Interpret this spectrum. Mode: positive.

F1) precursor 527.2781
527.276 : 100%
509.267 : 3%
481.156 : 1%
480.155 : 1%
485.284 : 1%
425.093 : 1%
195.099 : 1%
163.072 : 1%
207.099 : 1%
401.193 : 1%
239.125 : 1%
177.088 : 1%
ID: Not annotated. It comes off at 4.2 min.

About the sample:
Organism: Alternaria
Mass spectrometer: Q Exactive
Study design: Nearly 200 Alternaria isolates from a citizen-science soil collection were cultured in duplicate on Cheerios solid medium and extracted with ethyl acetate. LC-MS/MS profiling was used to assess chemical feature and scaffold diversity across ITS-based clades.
Extract: ethyl acetate
Time: 3 weeks
Method: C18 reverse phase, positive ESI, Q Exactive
Material: fungal culture extract
Title: Chemical and Genetic Fungal Diversity
